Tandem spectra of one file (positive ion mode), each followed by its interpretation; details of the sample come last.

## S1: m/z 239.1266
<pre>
<59.050, 37> = C3H7O+ (C10H12O3 lost)
<81.070, 5> = C6H9+ (C7H10O4 lost)
<103.076, 11> = C5H11O2+ (C8H8O2 lost)
<105.034, 100> = C7H5O+ (C6H14O3 lost)
<106.037, 5>
<149.023, 6>
<149.059, 5> = C9H9O2+ (C4H10O2 lost)
<163.075, 70> = C10H11O2+ (C3H8O2 lost)
</pre>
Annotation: C13H19O4+; most likely C13H18O4 as [M+H]+. No structure assigned. RT = 526 s.
Chance of each structure for C13H18O4 [M+H]+: 2-[2-(2-methoxyethoxy)ethoxy]-1-phenylethanone, COCCOCCOCC(=O)c1ccccc1 (0.14) | 1-(2-hydroxypropoxy)propan-2-yl benzoate, CC(O)COCC(C)OC(=O)c1ccccc1 (0.09) | none of these (0.77)

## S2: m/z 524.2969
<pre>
<67.055, 7> = C5H7+
<69.070, 10> = C5H9+
<81.070, 9> = C6H9+
<83.086, 10> = C6H11+
<88.040, 5> = C3H6NO2+
<93.070, 5> = C7H9+
<95.086, 11> = C7H11+
<97.101, 8> = C7H13+
<109.101, 8> = C8H13+
<121.101, 11> = C9H13+
<135.117, 9> = C10H15+
<147.044, 5> = C9H7O2+
<149.133, 6> = C11H17+
<159.091, 4>
<247.242, 4> = C18H31+
<265.251, 6> = C18H33O+
<301.107, 5>
<339.288, 100> = C21H39O3+ (C3H8NO6P lost)
<340.291, 16>
</pre>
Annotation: Composition C24H47NO9P+; not identified further. RT = 530 s

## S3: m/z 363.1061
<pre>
<257.080, 11> = C15H13O4+ (C3H6O4 lost)
<271.059, 26> = C15H11O5+ (C3H8O3 lost)
<285.075, 7> = C16H13O5+ (C2H6O3 lost)
<286.083, 22> = C16H14O5+•
<301.106, 100> = C17H17O5+ (CH2O3 lost)
<302.109, 12>
<313.069, 49> = C17H13O6+ (CH6O2 lost)
<314.073, 6>
</pre>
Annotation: C18H19O8+; most likely C18H18O8 as [M+H]+. No structure assigned. RT = 531 s.
Chance of each structure for C18H18O8 [M+H]+: COC(=O)c1cc(OC)cc(OC)c1Oc1cc(C)cc(O)c1C(=O)O (in silico) (0.06) | 8'-O-methylasterric acid, COC(=O)c1cc(O)cc(OC)c1Oc1cc(C)cc(OC)c1C(=O)O (0.05) | none of these (0.89)

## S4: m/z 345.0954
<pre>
<75.026, 35>
<99.057, 5>
<161.101, 5>
<228.104, 4>
<257.081, 33> = C15H13O4+ (C3H4O3 lost)
<257.966, 5>
<266.115, 5>
<268.072, 6>
<269.079, 5> = C16H13O4+ (C2H4O3 lost)
<271.059, 100> = C15H11O5+ (C3H6O2 lost)
<272.065, 10>
<285.075, 9> = C16H13O5+ from *C1=CC(=O)C=C(OC)C12Oc1cc(C)cc(OC)c1C2=O
<286.082, 48> = C16H14O5+•
<286.219, 9>
<301.106, 97> = C17H17O5+ (CO2 lost)
<304.230, 7>
<313.069, 72> = C17H13O6+ (CH4O lost)
</pre>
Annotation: Neutral formula C18H16O7 ([M+H]+); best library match Trypacidin, SMILES C1=C(C(=O)OC)C2(Oc3cc(C)cc(OC)c3C2=O)C(OC)=CC1=O. RT = 531 s

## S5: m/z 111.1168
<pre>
<55.055, 29> = C4H7+ (C4H8 lost)
<56.965, 9>
<67.055, 6> = C5H7+ (C3H8 lost)
<69.034, 5>
<69.070, 100> = C5H9+ (C3H6 lost)
<79.018, 29>
<83.050, 6>
<88.005, 31>
<89.002, 10>
<91.055, 5>
<93.070, 26>
<95.049, 7>
<97.010, 9>
<102.863, 5>
</pre>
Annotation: Composition C8H15+; not identified further. RT = 533 s

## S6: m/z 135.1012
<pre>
<59.050, 6> = C3H7O+ (C3H8O2 lost)
<73.065, 100> = C4H9O+ (C2H6O2 lost)
<89.060, 23> = C4H9O2+ (C2H6O lost)
</pre>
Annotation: Composition C6H15O3+; not identified further. Class: Organooxygen compounds. RT = 533 s

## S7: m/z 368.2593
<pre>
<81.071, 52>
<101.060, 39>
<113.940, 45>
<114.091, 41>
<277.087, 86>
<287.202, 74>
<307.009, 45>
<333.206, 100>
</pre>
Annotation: Not annotated. RT = 534 s

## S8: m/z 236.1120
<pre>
<57.070, 7> = C4H9+ (C5H9NO6 lost)
<59.050, 5> = C3H7O+ (C6H11NO5 lost)
<81.070, 10> = C6H9+ (C3H9NO6 lost)
<89.060, 13> = C4H9O2+ (C5H9NO4 lost)
<95.086, 7> = C7H11+ (C2H7NO6 lost)
<101.060, 40> = C5H9O2+ (C4H9NO4 lost)
<107.085, 7> = C8H11+ (CH7NO6 lost)
<109.101, 11> = C8H13+ (CH5NO6 lost)
<123.921, 7>
<127.112, 11> = C8H15O+ (CH3NO5 lost)
<151.112, 8>
<154.967, 10>
<159.065, 100> = C7H11O4+ (C2H7NO2 lost)
<201.096, 7>
<219.048, 34>
</pre>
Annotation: C9H18NO6+; most likely C9H14O6 as [M+NH4]+. No structure assigned. RT = 535 s.
Chance of each structure for C9H14O6 [M+NH4]+: 1,1-diacetyloxypropan-2-yl acetate, CC(=O)OC(C)C(OC(C)=O)OC(C)=O (0.23) | triacetin, CC(=O)OCC(COC(C)=O)OC(C)=O (0.22) | none of these (0.55)

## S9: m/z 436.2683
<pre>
<95.086, 4> = C7H11+
<109.101, 4> = C8H13+
<121.101, 5> = C9H13+
<157.083, 14>
<281.227, 12> = C21H29+ (C3H9NO6 lost)
<309.220, 23> = C22H29O+ (C2H9NO5 lost)
<327.229, 65>
<328.234, 14>
<337.216, 7> = C23H29O2+ (CH9NO4 lost)
<343.192, 4>
<355.225, 100> = C23H31O3+ (CH7NO3 lost)
<356.229, 22>
<373.237, 39> = C23H33O4+ (CH5NO2 lost)
<374.239, 5>
<401.231, 29> = C24H33O5+ (H2O + NH3 lost)
</pre>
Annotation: C24H38NO6+; most likely C24H34O6 as [M+NH4]+. No structure assigned. RT = 536 s.
Chance of each structure for C24H34O6 [M+NH4]+: CC(C)C1=CC23CCC4C(C)(C(=O)O)CCCC4(C)C2CC1C(C(=O)O)C3C(=O)O (0.36) | CC(C)C1=CC23CCC4C(C)(C(=O)O)CCCC4(C)C2CC1C(OC=O)C3C(=O)O (0.06) | CC(C)C12C=C3C(CC4C(C)(C(=O)O)CCCC4(C)C3CC1)C(C(=O)O)C2C(=O)O (0.04) | none of these (0.54)

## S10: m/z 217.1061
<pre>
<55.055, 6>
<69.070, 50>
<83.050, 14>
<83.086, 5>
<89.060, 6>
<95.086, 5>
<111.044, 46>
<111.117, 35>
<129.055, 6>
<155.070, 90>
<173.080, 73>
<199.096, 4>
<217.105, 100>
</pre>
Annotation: No annotation. RT = 536 s

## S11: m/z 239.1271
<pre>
<59.050, 39> = C3H7O+ (C10H12O3 lost)
<91.055, 4> = C7H7+ (C6H12O4 lost)
<103.076, 9> = C5H11O2+ (C8H8O2 lost)
<105.034, 100> = C7H5O+ (C6H14O3 lost)
<149.023, 19>
<163.075, 78> = C10H11O2+ (C3H8O2 lost)
</pre>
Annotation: C13H19O4+; most likely C13H18O4 as [M+H]+. No structure assigned. RT = 537 s.
Chance of each structure for C13H18O4 [M+H]+: 2-[2-(2-methoxyethoxy)ethoxy]-1-phenylethanone, COCCOCCOCC(=O)c1ccccc1 (0.14) | 1-(2-hydroxypropoxy)propan-2-yl benzoate, CC(O)COCC(C)OC(=O)c1ccccc1 (0.09) | none of these (0.77)

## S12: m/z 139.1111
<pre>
<55.055, 6> = C4H7+ (C5H8O lost)
<56.966, 80>
<67.055, 7> = C5H7+ (C4H8O lost)
<69.070, 32> = C5H9+ (C4H6O lost)
<79.055, 16> = C6H7+ (C3H8O lost)
<79.875, 6>
<81.070, 27> = C6H9+ (C3H6O lost)
<83.050, 100> = C5H7O+ (C4H8 lost)
<93.070, 52> = C7H9+ (C2H6O lost)
<95.086, 39> = C7H11+ (C2H4O lost)
<97.065, 36> = C6H9O+ (C3H6 lost)
<98.962, 42>
<98.984, 32>
<111.021, 6>
<116.972, 38>
<121.039, 12>
<121.101, 48> = C9H13+ (H2O lost)
<139.112, 95> = C9H15O+ (precursor)
</pre>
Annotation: Composition C9H15O+; not identified further. RT = 538 s.
Chance of each structure for C9H14O [M+H]+: 2,4-Nonadienal, CCCCC=CC=CC=O (0.14) | Isophorone, CC1=CC(=O)CC(C)(C)C1 (0.10) | CC(C)C1C=CC(=O)CC1 (0.04) | none of these (0.72)

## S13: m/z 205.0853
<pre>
<57.071, 12> = C4H9+ (C8H4O3 lost)
<87.044, 21> = C4H7O2+ (C8H6O lost)
<149.023, 100> = C8H5O3+ (C4H8 lost)
</pre>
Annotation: Composition C12H13O3+; not identified further. RT = 539 s

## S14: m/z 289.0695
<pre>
<88.076, 2>
<91.054, 2> = C7H7+ (C8H6O6 lost)
<95.049, 2> = C6H7O+ (C9H6O5 lost)
<95.086, 2>
<106.086, 3>
<107.049, 4> = C7H7O+ (C8H6O5 lost)
<119.085, 17>
<135.080, 3>
<227.199, 2>
<229.048, 2> = C13H9O4+ (C2H4O2 lost)
<274.046, 37> = C14H10O6+•
<289.070, 100> = C15H13O6+ (precursor)
</pre>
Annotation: C15H13O6+; most likely C15H12O6 as [M+H]+. No structure assigned. RT = 542 s

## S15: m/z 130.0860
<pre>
<57.071, 5> = C4H9+ (C2H3NO2 lost)
<73.065, 24> = C4H9O+ (C2H3NO lost)
<74.097, 6> = C4H12N+ (C2O2 lost)
<84.045, 15> = C4H6NO+ (C2H6O lost)
<84.081, 100> = C5H10N+ (CH2O2 lost)
<87.004, 33>
<88.005, 35>
<88.076, 39> = C4H10NO+ (C2H2O lost)
<88.112, 20>
<89.060, 73> = C4H9O2+ (C2H3N lost)
<97.010, 18>
<112.967, 8>
<113.964, 82>
<115.964, 40>
<130.086, 79> = C6H12NO2+ (precursor)
</pre>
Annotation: Composition C6H12NO2+; not identified further. Class: Carboxylic acids and derivatives. RT = 548 s

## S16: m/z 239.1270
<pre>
<59.050, 49> = C3H7O+ (C10H12O3 lost)
<103.076, 14> = C5H11O2+ (C8H8O2 lost)
<105.034, 100> = C7H5O+ (C6H14O3 lost)
<149.060, 5> = C9H9O2+ (C4H10O2 lost)
<163.075, 89> = C10H11O2+ (C3H8O2 lost)
<164.079, 4>
</pre>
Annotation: C13H19O4+; most likely C13H18O4 as [M+H]+. No structure assigned. RT = 548 s.
Chance of each structure for C13H18O4 [M+H]+: 2-[2-(2-methoxyethoxy)ethoxy]-1-phenylethanone, COCCOCCOCC(=O)c1ccccc1 (0.14) | 1-(2-hydroxypropoxy)propan-2-yl benzoate, CC(O)COCC(C)OC(=O)c1ccccc1 (0.09) | none of these (0.77)

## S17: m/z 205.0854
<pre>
<57.071, 11> = C4H9+ (C8H4O3 lost)
<87.044, 16> = C4H7O2+ (C8H6O lost)
<149.023, 100> = C8H5O3+ (C4H8 lost)
</pre>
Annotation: Composition C12H13O3+; not identified further. RT = 550 s

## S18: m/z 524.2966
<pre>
<55.055, 4> = C4H7+
<67.055, 8> = C5H7+
<69.070, 10> = C5H9+
<81.070, 13> = C6H9+
<83.086, 13> = C6H11+
<88.040, 5> = C3H6NO2+
<93.070, 5> = C7H9+
<95.086, 17> = C7H11+
<97.101, 8> = C7H13+
<107.086, 5> = C8H11+
<109.101, 9> = C8H13+
<121.101, 9> = C9H13+
<135.116, 10> = C10H15+
<149.132, 5> = C11H17+
<163.148, 5> = C12H19+
<247.243, 5> = C18H31+
<265.253, 6> = C18H33O+
<339.287, 100> = C21H39O3+ (C3H8NO6P lost)
<340.291, 16>
</pre>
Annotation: Composition C24H47NO9P+; not identified further. RT = 552 s

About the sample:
Organisms in the study include: Bacteria, Fungi
MS platform: Q Exactive Plus
Preparation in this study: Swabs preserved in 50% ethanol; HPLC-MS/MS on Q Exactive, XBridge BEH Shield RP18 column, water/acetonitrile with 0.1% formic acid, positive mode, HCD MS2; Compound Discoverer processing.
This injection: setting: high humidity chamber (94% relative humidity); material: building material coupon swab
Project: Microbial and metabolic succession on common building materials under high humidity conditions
Tags: metabolomics, built environment
